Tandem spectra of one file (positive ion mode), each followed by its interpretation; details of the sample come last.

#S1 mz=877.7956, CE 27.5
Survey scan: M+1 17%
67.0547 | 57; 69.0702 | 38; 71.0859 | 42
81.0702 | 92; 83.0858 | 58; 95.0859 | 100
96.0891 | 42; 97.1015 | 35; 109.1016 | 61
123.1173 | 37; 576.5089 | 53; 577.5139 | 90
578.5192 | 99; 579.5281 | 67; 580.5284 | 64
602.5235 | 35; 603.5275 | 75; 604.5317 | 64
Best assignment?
Composition C54H105N2O6+; not identified further. Another ion of the same compound would help confirm this. RT 20.9 min.
Peak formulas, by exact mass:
- 67.0547 C5H7+
- 69.0702 C5H9+
- 71.0859 C5H11+
- 81.0702 C6H9+
- 83.0858 C6H11+
- 95.0859 C7H11+
- 97.1015 C7H13+
- 109.1016 C8H13+
- 123.1173 C9H15+
- 577.5139 C32H69N2O6+
- 578.5192 C36H68NO4+
- 580.5284 C36H70NO4+
- 603.5275 C38H69NO4+•
- 604.5317 C38H70NO4+

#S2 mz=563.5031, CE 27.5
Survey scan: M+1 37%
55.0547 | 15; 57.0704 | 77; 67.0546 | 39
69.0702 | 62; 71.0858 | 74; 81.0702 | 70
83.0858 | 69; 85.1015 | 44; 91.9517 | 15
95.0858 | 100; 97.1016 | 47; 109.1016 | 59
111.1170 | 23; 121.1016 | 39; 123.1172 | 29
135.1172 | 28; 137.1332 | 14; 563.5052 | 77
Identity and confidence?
Composition C36H67O4+; not identified further. Likely class: Glycerolipids. RT 20.9 min.
Peak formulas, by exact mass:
- 55.0547 C4H7+
- 57.0704 C4H9+
- 67.0546 C5H7+
- 69.0702 C5H9+
- 71.0858 C5H11+
- 81.0702 C6H9+
- 83.0858 C6H11+
- 85.1015 C6H13+
- 95.0858 C7H11+
- 97.1016 C7H13+
- 109.1016 C8H13+
- 111.1170 C8H15+
- 121.1016 C9H13+
- 123.1172 C9H15+
- 135.1172 C10H15+
- 137.1332 C10H17+
- 563.5052 precursor

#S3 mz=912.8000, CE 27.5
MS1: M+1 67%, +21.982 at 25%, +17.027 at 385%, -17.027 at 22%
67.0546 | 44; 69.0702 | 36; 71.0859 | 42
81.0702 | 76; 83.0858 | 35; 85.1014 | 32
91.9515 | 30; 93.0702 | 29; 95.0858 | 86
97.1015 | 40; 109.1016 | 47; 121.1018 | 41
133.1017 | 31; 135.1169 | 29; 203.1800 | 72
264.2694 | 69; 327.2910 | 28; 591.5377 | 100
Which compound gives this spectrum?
Composition C58H106NO6+; not identified further. Likely class: Glycerolipids. RT 20.9 min.
Peak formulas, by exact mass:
- 67.0546 C5H7+
- 69.0702 C5H9+
- 71.0859 C5H11+
- 81.0702 C6H9+
- 83.0858 C6H11+
- 85.1014 C6H13+
- 93.0702 C7H9+
- 95.0858 C7H11+
- 97.1015 C7H13+
- 109.1016 C8H13+
- 121.1018 C9H13+
- 133.1017 C10H13+
- 135.1169 C10H15+
- 203.1800 C15H23+
- 264.2694 C18H34N+
- 327.2910 C20H39O3+
- 591.5377 C38H71O4+

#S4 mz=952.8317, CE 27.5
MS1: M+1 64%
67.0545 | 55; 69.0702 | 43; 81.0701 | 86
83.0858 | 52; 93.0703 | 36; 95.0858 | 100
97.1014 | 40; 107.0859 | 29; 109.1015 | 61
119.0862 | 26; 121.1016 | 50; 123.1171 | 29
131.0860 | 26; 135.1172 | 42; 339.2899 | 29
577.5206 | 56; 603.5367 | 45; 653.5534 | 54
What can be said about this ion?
Composition C61H110NO6+; not identified further. Likely class: Glycerolipids. RT 20.9 min.
Peak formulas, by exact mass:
- 67.0545 C5H7+
- 69.0702 C5H9+
- 81.0701 C6H9+
- 83.0858 C6H11+
- 93.0703 C7H9+
- 95.0858 C7H11+
- 97.1014 C7H13+
- 107.0859 C8H11+
- 109.1015 C8H13+
- 119.0862 C9H11+
- 121.1016 C9H13+
- 123.1171 C9H15+
- 131.0860 C10H11+
- 135.1172 C10H15+
- 339.2899 C21H39O3+
- 577.5206 C37H69O4+
- 603.5367 C39H71O4+
- 653.5534 C43H73O4+

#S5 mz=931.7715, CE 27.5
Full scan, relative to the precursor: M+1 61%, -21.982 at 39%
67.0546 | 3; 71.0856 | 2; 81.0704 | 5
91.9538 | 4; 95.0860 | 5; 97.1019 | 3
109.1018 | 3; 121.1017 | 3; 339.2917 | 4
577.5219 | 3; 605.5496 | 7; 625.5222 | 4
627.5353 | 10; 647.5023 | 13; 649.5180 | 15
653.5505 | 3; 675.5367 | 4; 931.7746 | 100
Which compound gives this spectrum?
Ion C59H104NaO6+, likely [M+Na]+ of C59H104O6; structure open. Likely class: Glycerolipids. RT 21.0 min.
Peak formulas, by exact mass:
- 67.0546 C5H7+
- 71.0856 C5H11+
- 81.0704 C6H9+
- 95.0860 C7H11+
- 97.1019 C7H13+
- 109.1018 C8H13+
- 121.1017 C9H13+
- 339.2917 C21H39O3+
- 647.5023 C41H68NaO4+
- 675.5367 C43H72NaO4+
- 931.7746 precursor

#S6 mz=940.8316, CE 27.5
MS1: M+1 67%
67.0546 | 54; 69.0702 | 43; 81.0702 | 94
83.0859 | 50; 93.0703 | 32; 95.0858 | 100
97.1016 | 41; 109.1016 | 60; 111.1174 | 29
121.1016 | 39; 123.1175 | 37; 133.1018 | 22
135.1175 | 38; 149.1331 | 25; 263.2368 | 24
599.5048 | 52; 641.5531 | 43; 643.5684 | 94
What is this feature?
[M+NH4]+ of TG 57:5, C60H106O6 (rule-based lipid annotation). RT 21.0 min.
Peak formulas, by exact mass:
- 67.0546 C5H7+
- 69.0702 C5H9+
- 81.0702 C6H9+
- 83.0859 C6H11+
- 93.0703 C7H9+
- 95.0858 C7H11+
- 97.1016 C7H13+
- 109.1016 C8H13+
- 111.1174 C8H15+
- 121.1016 C9H13+
- 123.1175 C9H15+
- 133.1018 C10H13+
- 135.1175 C10H15+
- 149.1331 C11H17+
- 263.2368 C18H31O+
- 599.5048 C39H67O4+
- 641.5531 C42H73O4+
- 643.5684 C42H75O4+

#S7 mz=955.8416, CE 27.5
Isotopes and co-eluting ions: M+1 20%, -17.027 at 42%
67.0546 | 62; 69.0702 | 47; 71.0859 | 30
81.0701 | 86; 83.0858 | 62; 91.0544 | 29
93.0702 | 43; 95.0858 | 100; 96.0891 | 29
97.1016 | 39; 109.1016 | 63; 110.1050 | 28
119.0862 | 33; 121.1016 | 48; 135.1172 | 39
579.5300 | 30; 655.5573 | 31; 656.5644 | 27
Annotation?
Composition C60H111N2O6+; not identified further. Another ion of the same compound would help confirm this. RT 21.0 min.
Peak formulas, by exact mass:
- 67.0546 C5H7+
- 69.0702 C5H9+
- 71.0859 C5H11+
- 81.0701 C6H9+
- 83.0858 C6H11+
- 91.0544 C7H7+
- 93.0702 C7H9+
- 95.0858 C7H11+
- 97.1016 C7H13+
- 109.1016 C8H13+
- 119.0862 C9H11+
- 121.1016 C9H13+
- 135.1172 C10H15+
- 579.5300 C39H67N2O+
- 655.5573 C42H73NO4+•
- 656.5644 C42H74NO4+

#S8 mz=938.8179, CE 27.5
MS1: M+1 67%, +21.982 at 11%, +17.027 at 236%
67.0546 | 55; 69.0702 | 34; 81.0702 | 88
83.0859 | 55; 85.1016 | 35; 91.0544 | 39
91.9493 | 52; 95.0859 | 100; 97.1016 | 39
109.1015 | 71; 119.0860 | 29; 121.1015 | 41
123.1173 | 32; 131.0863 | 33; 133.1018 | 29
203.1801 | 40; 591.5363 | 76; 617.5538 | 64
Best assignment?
Lipid: TG 57:6 (C60H104O6, [M+NH4]+). RT 21.0 min.
Peak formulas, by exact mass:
- 67.0546 C5H7+
- 69.0702 C5H9+
- 81.0702 C6H9+
- 83.0859 C6H11+
- 85.1016 C6H13+
- 91.0544 C7H7+
- 95.0859 C7H11+
- 97.1016 C7H13+
- 109.1015 C8H13+
- 119.0860 C9H11+
- 121.1015 C9H13+
- 123.1173 C9H15+
- 131.0863 C10H11+
- 133.1018 C10H13+
- 203.1801 C15H23+
- 591.5363 C38H71O4+
- 617.5538 C40H73O4+

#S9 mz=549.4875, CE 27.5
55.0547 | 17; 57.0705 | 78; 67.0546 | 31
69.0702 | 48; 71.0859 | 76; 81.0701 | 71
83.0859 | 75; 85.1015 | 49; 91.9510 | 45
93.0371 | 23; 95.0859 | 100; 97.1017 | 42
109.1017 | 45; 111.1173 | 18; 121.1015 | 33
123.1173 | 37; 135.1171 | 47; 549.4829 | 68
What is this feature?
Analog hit: DG 34:1 | [M+H-H2O]+ | delta -28.0313 | -C2H4. Ion formula C35H65O4+. The scaffold is a hypothesis. RT 21.0 min.
Peak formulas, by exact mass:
- 55.0547 C4H7+
- 57.0705 C4H9+
- 67.0546 C5H7+
- 69.0702 C5H9+
- 71.0859 C5H11+
- 81.0701 C6H9+
- 83.0859 C6H11+
- 85.1015 C6H13+
- 95.0859 C7H11+
- 97.1017 C7H13+
- 109.1017 C8H13+
- 111.1173 C8H15+
- 121.1015 C9H13+
- 123.1173 C9H15+
- 135.1171 C10H15+

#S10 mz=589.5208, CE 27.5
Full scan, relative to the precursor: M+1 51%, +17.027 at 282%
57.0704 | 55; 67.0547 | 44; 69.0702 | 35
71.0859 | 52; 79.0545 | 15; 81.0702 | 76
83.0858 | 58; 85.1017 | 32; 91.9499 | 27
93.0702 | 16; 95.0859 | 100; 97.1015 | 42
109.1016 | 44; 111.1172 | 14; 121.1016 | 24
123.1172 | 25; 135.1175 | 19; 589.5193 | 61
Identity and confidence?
Composition C38H69O4+; not identified further. RT 21.1 min.
Peak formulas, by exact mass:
- 57.0704 C4H9+
- 67.0547 C5H7+
- 69.0702 C5H9+
- 71.0859 C5H11+
- 79.0545 C6H7+
- 81.0702 C6H9+
- 83.0858 C6H11+
- 85.1017 C6H13+
- 93.0702 C7H9+
- 95.0859 C7H11+
- 97.1015 C7H13+
- 109.1016 C8H13+
- 111.1172 C8H15+
- 121.1016 C9H13+
- 123.1172 C9H15+
- 135.1175 C10H15+
- 589.5193 precursor

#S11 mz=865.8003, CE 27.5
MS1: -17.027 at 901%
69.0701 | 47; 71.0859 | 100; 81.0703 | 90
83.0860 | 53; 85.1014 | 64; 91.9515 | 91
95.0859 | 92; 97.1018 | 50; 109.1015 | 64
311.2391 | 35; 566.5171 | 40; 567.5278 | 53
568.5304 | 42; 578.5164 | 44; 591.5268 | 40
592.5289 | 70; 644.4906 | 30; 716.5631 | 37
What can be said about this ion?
Composition C53H105N2O6+; not identified further. Another ion of the same compound would help confirm this. RT 21.1 min.
Peak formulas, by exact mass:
- 69.0701 C5H9+
- 71.0859 C5H11+
- 81.0703 C6H9+
- 83.0860 C6H11+
- 85.1014 C6H13+
- 95.0859 C7H11+
- 97.1018 C7H13+
- 109.1015 C8H13+
- 311.2391 C22H31O+
- 566.5171 C35H68NO4+
- 568.5304 C35H70NO4+
- 578.5164 C36H68NO4+
- 591.5268 C37H69NO4+•
- 592.5289 C37H70NO4+

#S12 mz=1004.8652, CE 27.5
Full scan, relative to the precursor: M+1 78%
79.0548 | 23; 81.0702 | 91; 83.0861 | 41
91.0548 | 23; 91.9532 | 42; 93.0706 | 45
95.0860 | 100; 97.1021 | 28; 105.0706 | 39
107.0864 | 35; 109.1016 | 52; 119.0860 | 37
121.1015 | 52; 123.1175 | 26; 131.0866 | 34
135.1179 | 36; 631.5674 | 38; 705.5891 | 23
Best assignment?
Composition C65H114NO6+; not identified further. Likely class: Glycerolipids. RT 21.1 min.
Peak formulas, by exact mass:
- 79.0548 C6H7+
- 81.0702 C6H9+
- 83.0861 C6H11+
- 91.0548 C7H7+
- 93.0706 C7H9+
- 95.0860 C7H11+
- 97.1021 C7H13+
- 105.0706 C8H9+
- 107.0864 C8H11+
- 109.1016 C8H13+
- 119.0860 C9H11+
- 121.1015 C9H13+
- 123.1175 C9H15+
- 131.0866 C10H11+
- 135.1179 C10H15+
- 631.5674 C41H75O4+
- 705.5891 C47H77O4+

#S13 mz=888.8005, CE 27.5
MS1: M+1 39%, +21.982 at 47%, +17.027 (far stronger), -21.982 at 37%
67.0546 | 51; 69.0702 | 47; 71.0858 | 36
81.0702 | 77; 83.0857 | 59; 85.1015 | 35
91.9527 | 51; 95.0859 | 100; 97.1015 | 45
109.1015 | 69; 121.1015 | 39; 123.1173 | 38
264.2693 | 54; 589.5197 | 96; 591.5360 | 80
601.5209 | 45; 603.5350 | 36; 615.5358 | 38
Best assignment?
Composition C56H106NO6+; not identified further. Likely class: Glycerolipids. RT 21.2 min.
Peak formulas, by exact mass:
- 67.0546 C5H7+
- 69.0702 C5H9+
- 71.0858 C5H11+
- 81.0702 C6H9+
- 83.0857 C6H11+
- 85.1015 C6H13+
- 95.0859 C7H11+
- 97.1015 C7H13+
- 109.1015 C8H13+
- 121.1015 C9H13+
- 123.1173 C9H15+
- 264.2693 C18H34N+
- 589.5197 C38H69O4+
- 591.5360 C38H71O4+
- 601.5209 C39H69O4+
- 603.5350 C39H71O4+
- 615.5358 C40H71O4+

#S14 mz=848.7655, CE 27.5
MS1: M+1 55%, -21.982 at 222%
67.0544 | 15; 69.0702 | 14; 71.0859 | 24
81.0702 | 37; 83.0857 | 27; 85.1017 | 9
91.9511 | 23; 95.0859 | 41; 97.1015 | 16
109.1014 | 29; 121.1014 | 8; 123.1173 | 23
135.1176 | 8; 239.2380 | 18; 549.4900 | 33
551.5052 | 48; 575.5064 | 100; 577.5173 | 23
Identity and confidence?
Ion C53H102NO6+, likely [M+NH4]+ of C53H98O6; structure open. Likely class: Glycerolipids. RT 21.2 min.
Peak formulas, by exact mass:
- 67.0544 C5H7+
- 69.0702 C5H9+
- 71.0859 C5H11+
- 81.0702 C6H9+
- 83.0857 C6H11+
- 85.1017 C6H13+
- 95.0859 C7H11+
- 97.1015 C7H13+
- 109.1014 C8H13+
- 121.1014 C9H13+
- 123.1173 C9H15+
- 135.1176 C10H15+
- 239.2380 C16H31O+
- 549.4900 C35H65O4+
- 551.5052 C35H67O4+
- 575.5064 C37H67O4+
- 577.5173 C37H69O4+

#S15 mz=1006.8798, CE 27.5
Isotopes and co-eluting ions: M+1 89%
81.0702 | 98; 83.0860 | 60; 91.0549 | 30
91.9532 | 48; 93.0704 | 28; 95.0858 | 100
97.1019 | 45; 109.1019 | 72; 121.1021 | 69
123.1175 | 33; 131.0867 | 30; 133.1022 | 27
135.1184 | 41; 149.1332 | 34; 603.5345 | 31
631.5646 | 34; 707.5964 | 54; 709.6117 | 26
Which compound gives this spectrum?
[M+NH4]+ of TG 62:7, C65H112O6 (rule-based lipid annotation). RT 21.2 min.
Peak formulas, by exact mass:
- 81.0702 C6H9+
- 83.0860 C6H11+
- 91.0549 C7H7+
- 93.0704 C7H9+
- 95.0858 C7H11+
- 97.1019 C7H13+
- 109.1019 C8H13+
- 121.1021 C9H13+
- 123.1175 C9H15+
- 131.0867 C10H11+
- 133.1022 C10H13+
- 135.1184 C10H15+
- 149.1332 C11H17+
- 603.5345 C39H71O4+
- 631.5646 C41H75O4+
- 707.5964 C47H79O4+
- 709.6117 C47H81O4+

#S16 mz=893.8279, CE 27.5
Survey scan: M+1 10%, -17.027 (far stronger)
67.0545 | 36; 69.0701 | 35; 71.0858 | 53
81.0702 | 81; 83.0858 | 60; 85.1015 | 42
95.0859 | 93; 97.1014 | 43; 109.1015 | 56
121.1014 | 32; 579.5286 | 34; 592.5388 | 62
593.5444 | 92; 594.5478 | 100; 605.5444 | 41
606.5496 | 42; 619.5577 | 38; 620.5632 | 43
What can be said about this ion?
Composition C55H109N2O6+; not identified further. Another ion of the same compound would help confirm this. RT 21.3 min.
Peak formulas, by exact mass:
- 67.0545 C5H7+
- 69.0701 C5H9+
- 71.0858 C5H11+
- 81.0702 C6H9+
- 83.0858 C6H11+
- 85.1015 C6H13+
- 95.0859 C7H11+
- 97.1014 C7H13+
- 109.1015 C8H13+
- 121.1014 C9H13+
- 594.5478 C37H72NO4+
- 605.5444 C34H73N2O6+
- 606.5496 C38H72NO4+
- 619.5577 C39H73NO4+•
- 620.5632 C39H74NO4+

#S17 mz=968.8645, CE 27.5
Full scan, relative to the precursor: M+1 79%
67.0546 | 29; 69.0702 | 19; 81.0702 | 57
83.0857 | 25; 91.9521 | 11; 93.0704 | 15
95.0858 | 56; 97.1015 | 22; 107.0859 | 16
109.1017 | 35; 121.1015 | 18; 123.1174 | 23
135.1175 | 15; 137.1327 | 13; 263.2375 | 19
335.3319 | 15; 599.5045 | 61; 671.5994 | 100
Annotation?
Level 3: TG 59:5 | C62H110O6 | [M+NH4]+. RT 21.3 min.
Peak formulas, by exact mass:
- 67.0546 C5H7+
- 69.0702 C5H9+
- 81.0702 C6H9+
- 83.0857 C6H11+
- 93.0704 C7H9+
- 95.0858 C7H11+
- 97.1015 C7H13+
- 107.0859 C8H11+
- 109.1017 C8H13+
- 121.1015 C9H13+
- 123.1174 C9H15+
- 135.1175 C10H15+
- 137.1327 C10H17+
- 263.2375 C18H31O+
- 335.3319 C23H43O+
- 599.5045 C39H67O4+
- 671.5994 C44H79O4+

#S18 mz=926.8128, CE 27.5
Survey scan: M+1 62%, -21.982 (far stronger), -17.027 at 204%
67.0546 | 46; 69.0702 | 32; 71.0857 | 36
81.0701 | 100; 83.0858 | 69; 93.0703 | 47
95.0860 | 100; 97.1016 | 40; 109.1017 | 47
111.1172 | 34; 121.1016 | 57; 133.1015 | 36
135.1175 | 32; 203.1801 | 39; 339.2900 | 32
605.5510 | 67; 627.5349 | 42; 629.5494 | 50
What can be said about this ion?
Ion C59H108NO6+, likely [M+NH4]+ of C59H104O6; structure open. Likely class: Glycerolipids. RT 21.3 min.
Peak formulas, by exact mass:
- 67.0546 C5H7+
- 69.0702 C5H9+
- 71.0857 C5H11+
- 81.0701 C6H9+
- 83.0858 C6H11+
- 93.0703 C7H9+
- 95.0860 C7H11+
- 97.1016 C7H13+
- 109.1017 C8H13+
- 111.1172 C8H15+
- 121.1016 C9H13+
- 133.1015 C10H13+
- 135.1175 C10H15+
- 203.1801 C15H23+
- 339.2900 C21H39O3+
- 605.5510 C39H73O4+
- 627.5349 C41H71O4+
- 629.5494 C41H73O4+

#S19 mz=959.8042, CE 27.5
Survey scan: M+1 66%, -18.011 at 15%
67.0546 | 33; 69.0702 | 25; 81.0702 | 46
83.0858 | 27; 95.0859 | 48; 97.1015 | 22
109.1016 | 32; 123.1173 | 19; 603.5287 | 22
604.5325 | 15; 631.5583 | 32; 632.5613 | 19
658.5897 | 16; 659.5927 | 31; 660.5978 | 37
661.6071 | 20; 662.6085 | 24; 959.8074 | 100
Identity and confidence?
Tentative composition C61H108NaO6+. RT 21.4 min.
Peak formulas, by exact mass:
- 67.0546 C5H7+
- 69.0702 C5H9+
- 81.0702 C6H9+
- 83.0858 C6H11+
- 95.0859 C7H11+
- 97.1015 C7H13+
- 109.1016 C8H13+
- 123.1173 C9H15+
- 659.5927 C41H80NaO4+
- 959.8074 precursor

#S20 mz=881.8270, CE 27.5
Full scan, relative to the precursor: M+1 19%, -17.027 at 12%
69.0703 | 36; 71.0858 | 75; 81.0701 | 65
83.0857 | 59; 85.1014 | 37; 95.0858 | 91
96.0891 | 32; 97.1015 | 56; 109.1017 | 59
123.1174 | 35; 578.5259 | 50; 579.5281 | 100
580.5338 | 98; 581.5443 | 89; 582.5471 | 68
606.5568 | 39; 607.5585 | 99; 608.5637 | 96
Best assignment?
Composition C54H109N2O6+; not identified further. Another ion of the same compound would help confirm this. RT 21.4 min.
Peak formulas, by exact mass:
- 69.0703 C5H9+
- 71.0858 C5H11+
- 81.0701 C6H9+
- 83.0857 C6H11+
- 85.1014 C6H13+
- 95.0858 C7H11+
- 97.1015 C7H13+
- 109.1017 C8H13+
- 123.1174 C9H15+
- 580.5338 C36H70NO4+
- 582.5471 C36H72NO4+
- 608.5637 C38H74NO4+

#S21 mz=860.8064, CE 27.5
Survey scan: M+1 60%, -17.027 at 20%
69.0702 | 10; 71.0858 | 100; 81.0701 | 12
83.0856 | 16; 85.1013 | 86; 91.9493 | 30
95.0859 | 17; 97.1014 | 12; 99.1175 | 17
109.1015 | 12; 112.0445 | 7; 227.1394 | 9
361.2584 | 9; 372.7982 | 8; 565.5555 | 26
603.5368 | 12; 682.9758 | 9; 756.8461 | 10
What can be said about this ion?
Composition C55H106NO5+; not identified further. Another ion of the same compound would help confirm this. RT 21.5 min.
Peak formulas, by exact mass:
- 69.0702 C5H9+
- 71.0858 C5H11+
- 81.0701 C6H9+
- 83.0856 C6H11+
- 85.1013 C6H13+
- 95.0859 C7H11+
- 97.1014 C7H13+
- 99.1175 C7H15+
- 109.1015 C8H13+
- 565.5555 C37H73O3+
- 603.5368 C39H71O4+

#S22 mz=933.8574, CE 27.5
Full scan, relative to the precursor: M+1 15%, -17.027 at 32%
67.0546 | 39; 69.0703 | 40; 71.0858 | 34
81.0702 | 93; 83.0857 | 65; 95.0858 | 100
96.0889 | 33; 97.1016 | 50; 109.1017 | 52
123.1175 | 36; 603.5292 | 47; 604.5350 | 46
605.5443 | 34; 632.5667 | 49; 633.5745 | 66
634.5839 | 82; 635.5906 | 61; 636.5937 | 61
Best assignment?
Composition C58H113N2O6+; not identified further. Another ion of the same compound would help confirm this. RT 21.5 min.
Peak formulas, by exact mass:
- 67.0546 C5H7+
- 69.0703 C5H9+
- 71.0858 C5H11+
- 81.0702 C6H9+
- 83.0857 C6H11+
- 95.0858 C7H11+
- 97.1016 C7H13+
- 109.1017 C8H13+
- 123.1175 C9H15+
- 603.5292 C34H71N2O6+
- 604.5350 C38H70NO4+
- 605.5443 C34H73N2O6+
- 632.5667 C40H74NO4+
- 633.5745 C40H75NO4+•
- 634.5839 C40H76NO4+
- 636.5937 C40H78NO4+

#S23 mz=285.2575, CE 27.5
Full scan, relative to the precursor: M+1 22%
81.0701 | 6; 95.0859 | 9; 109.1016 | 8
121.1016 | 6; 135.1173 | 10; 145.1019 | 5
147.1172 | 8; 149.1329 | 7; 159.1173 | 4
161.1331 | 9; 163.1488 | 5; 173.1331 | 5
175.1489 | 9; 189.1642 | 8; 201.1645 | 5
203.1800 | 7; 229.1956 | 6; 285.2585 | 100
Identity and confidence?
Composition C21H33+; not identified further. RT 21.6 min.
Structure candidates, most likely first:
- 0.45 pregnanediol, CC(O)C1CCC2C3CCC4CC(O)CCC4(C)C3CCC12C as [M+H-2H2O]+
- 0.04 5alpha-pregnene-3beta-ol, C=CC1CCC2C3CCC4CC(O)CCC4(C)C3CCC12C as [M+H-H2O]+
- 0.51 none of these
Peak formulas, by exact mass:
- 81.0701 C6H9+
- 95.0859 C7H11+
- 109.1016 C8H13+
- 121.1016 C9H13+
- 135.1173 C10H15+
- 145.1019 C11H13+
- 147.1172 C11H15+
- 149.1329 C11H17+
- 159.1173 C12H15+
- 161.1331 C12H17+
- 163.1488 C12H19+
- 173.1331 C13H17+
- 175.1489 C13H19+
- 189.1642 C14H21+
- 201.1645 C15H21+
- 203.1800 C15H23+
- 229.1956 C17H25+
- 285.2585 precursor

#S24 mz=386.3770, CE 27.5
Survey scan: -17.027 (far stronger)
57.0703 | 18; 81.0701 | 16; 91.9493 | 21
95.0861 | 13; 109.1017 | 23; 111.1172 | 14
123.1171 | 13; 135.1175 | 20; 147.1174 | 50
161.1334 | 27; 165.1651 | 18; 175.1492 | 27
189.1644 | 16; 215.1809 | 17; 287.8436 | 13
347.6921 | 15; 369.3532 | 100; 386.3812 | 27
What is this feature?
Composition C27H48N+; not identified further. Likely class: Steroids and steroid derivatives. RT 21.6 min.
Peak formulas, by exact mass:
- 57.0703 C4H9+
- 81.0701 C6H9+
- 95.0861 C7H11+
- 109.1017 C8H13+
- 111.1172 C8H15+
- 123.1171 C9H15+
- 135.1175 C10H15+
- 147.1174 C11H15+
- 161.1334 C12H17+
- 165.1651 C12H21+
- 175.1492 C13H19+
- 189.1644 C14H21+
- 215.1809 C16H23+
- 369.3532 C27H45+
- 386.3812 precursor

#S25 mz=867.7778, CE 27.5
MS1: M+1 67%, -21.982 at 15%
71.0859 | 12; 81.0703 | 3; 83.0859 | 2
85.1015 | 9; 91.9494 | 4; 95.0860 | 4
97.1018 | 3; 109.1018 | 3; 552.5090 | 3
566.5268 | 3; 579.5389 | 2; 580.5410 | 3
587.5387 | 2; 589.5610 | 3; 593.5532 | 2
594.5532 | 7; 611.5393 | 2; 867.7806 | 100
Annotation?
Tentative composition C55H104NaO5+. RT 21.7 min.
Peak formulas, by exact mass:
- 71.0859 C5H11+
- 81.0703 C6H9+
- 83.0859 C6H11+
- 85.1015 C6H13+
- 95.0860 C7H11+
- 97.1018 C7H13+
- 109.1018 C8H13+
- 579.5389 C37H71O4+
- 589.5610 C39H73O3+
- 611.5393 C39H72NaO3+
- 867.7806 precursor

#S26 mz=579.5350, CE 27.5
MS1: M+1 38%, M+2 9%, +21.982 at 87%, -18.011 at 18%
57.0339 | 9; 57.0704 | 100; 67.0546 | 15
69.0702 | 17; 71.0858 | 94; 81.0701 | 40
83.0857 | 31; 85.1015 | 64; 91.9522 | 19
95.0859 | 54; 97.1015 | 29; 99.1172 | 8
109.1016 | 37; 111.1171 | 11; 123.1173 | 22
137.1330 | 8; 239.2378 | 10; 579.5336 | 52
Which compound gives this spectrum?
Composition C37H71O4+; not identified further. Likely class: Glycerolipids. RT 21.7 min.
Peak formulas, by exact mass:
- 57.0339 C3H5O+
- 57.0704 C4H9+
- 67.0546 C5H7+
- 69.0702 C5H9+
- 71.0858 C5H11+
- 81.0701 C6H9+
- 83.0857 C6H11+
- 85.1015 C6H13+
- 95.0859 C7H11+
- 97.1015 C7H13+
- 99.1172 C7H15+
- 109.1016 C8H13+
- 111.1171 C8H15+
- 123.1173 C9H15+
- 137.1330 C10H17+
- 239.2378 C16H31O+
- 579.5336 precursor

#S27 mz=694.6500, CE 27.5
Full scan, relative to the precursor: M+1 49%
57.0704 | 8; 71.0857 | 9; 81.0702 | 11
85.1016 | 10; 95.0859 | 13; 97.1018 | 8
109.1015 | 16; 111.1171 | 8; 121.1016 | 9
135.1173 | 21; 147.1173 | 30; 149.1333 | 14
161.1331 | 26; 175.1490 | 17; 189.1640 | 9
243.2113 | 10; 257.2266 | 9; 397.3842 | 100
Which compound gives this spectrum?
Ion C47H84NO2+, likely [M+NH4]+ of C47H80O2; structure open. Likely class: Steroids and steroid derivatives. RT 21.8 min.
Structure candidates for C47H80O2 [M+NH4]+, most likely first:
- 0.09 CCCCCCCCC=CCC=CCCCCC(=O)OC1CCC2(C)C(=CCC3C2CCC2(C)C(C(C)CCC(CC)C(C)C)CCC32)C1 (in silico)
- 0.04 CCCCCCCCCC=CC=CCCCCCC(=O)OC1CCC2(C)C(=CCC3C2CCC2(C)C(C(C)CCC(C)C(C)C)CCC32)C1
- 0.87 none of these
Peak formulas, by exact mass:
- 57.0704 C4H9+
- 71.0857 C5H11+
- 81.0702 C6H9+
- 85.1016 C6H13+
- 95.0859 C7H11+
- 97.1018 C7H13+
- 109.1015 C8H13+
- 111.1171 C8H15+
- 121.1016 C9H13+
- 135.1173 C10H15+
- 147.1173 C11H15+
- 149.1333 C11H17+
- 161.1331 C12H17+
- 175.1490 C13H19+
- 189.1640 C14H21+
- 243.2113 C18H27+
- 257.2266 C19H29+
- 397.3842 C29H49+

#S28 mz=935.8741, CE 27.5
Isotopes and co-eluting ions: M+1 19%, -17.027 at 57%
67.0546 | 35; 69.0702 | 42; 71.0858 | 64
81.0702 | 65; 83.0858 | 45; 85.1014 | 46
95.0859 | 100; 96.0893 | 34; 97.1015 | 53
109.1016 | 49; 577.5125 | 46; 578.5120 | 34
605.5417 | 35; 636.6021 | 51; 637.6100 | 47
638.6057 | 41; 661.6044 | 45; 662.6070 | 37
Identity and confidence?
Composition C58H115N2O6+; not identified further. Another ion of the same compound would help confirm this. RT 21.8 min.
Peak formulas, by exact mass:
- 67.0546 C5H7+
- 69.0702 C5H9+
- 71.0858 C5H11+
- 81.0702 C6H9+
- 83.0858 C6H11+
- 85.1014 C6H13+
- 95.0859 C7H11+
- 97.1015 C7H13+
- 109.1016 C8H13+
- 577.5125 C32H69N2O6+
- 578.5120 C36H68NO4+
- 605.5417 C38H71NO4+•
- 637.6100 C41H81O4+
- 638.6057 C40H80NO4+
- 661.6044 C42H79NO4+•
- 662.6070 C42H80NO4+

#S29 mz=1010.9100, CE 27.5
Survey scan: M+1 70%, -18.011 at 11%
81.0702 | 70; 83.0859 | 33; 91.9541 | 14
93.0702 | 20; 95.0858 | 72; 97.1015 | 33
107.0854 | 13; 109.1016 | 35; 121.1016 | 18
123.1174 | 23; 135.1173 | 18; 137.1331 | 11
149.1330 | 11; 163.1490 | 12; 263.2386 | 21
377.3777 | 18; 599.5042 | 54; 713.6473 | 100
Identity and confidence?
Level 3: TG 62:5 | C65H116O6 | [M+NH4]+. Sum composition; the individual chains are not resolved. RT 21.8 min.
Peak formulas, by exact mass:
- 81.0702 C6H9+
- 83.0859 C6H11+
- 93.0702 C7H9+
- 95.0858 C7H11+
- 97.1015 C7H13+
- 107.0854 C8H11+
- 109.1016 C8H13+
- 121.1016 C9H13+
- 123.1174 C9H15+
- 135.1173 C10H15+
- 137.1331 C10H17+
- 149.1330 C11H17+
- 163.1490 C12H19+
- 263.2386 C18H31O+
- 377.3777 C26H49O+
- 599.5042 C39H67O4+
- 713.6473 C47H85O4+

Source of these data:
Organism: Mus musculus
Mass spectrometer: Thermo Q Exactive Orbitrap
Treatment: vehicle
Material: blood plasma
Medium: control diet
This injection: sample source: Plasma; diet: ctrl; chromatography: Reversed phase; Thermo Acclaim C30 (150 x 2.1mm,3um)
Title: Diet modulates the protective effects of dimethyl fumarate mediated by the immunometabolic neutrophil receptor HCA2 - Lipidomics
